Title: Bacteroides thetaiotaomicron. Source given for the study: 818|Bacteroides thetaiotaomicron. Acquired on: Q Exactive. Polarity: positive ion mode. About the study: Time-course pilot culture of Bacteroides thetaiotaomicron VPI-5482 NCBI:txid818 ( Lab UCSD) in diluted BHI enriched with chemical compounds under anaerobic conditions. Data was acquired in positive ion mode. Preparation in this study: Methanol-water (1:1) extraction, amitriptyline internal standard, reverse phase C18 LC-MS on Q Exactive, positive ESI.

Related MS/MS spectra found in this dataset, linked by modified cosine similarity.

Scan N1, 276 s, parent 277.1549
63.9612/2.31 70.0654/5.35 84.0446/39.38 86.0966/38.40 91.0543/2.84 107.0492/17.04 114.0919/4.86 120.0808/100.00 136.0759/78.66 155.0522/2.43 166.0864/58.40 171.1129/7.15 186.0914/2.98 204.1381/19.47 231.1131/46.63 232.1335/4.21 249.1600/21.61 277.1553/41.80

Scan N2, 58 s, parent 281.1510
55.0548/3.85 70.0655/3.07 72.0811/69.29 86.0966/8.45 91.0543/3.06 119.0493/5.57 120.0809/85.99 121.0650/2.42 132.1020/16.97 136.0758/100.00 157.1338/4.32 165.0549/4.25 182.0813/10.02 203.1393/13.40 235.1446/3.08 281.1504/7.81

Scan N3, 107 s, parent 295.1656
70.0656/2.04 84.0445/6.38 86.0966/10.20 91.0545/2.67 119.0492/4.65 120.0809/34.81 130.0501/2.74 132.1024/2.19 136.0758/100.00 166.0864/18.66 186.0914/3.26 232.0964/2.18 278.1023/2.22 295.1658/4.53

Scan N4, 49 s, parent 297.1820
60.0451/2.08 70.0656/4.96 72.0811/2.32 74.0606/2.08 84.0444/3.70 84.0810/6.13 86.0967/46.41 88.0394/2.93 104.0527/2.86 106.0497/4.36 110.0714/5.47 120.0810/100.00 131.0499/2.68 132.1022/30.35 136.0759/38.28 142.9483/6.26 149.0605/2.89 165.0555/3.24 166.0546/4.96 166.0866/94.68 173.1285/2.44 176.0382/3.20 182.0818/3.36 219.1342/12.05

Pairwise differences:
N2 to N3: +14.0145, +CH2
N1 to N3: +18.0107, +H2O
N3 to N4: +2.0164, +H2

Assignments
N3: H-Tyr-Leu-OH, C15H22N2O4, [M+H]+, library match (level 2). SMILES CC(C)CC(NC(=O)C(N)Cc1ccc(O)cc1)C(=O)O Regioisomers cannot be ruled out by MS2.
N2: Level 3: related to the [M+H]+ ion of H-Tyr-Leu-OH, CC(C)CC(NC(=O)C(N)Cc1ccc(O)cc1)C(=O)O, with -CH2 (-14.0157 Da). (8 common, 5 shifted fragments) Ion C14H21N2O4+, neutral C14H20N2O4. The link is tentative.
N1: The ion is C15H21N2O3+.
N4: The ion is C15H25N2O4+. Class: Carboxylic acids and derivatives.
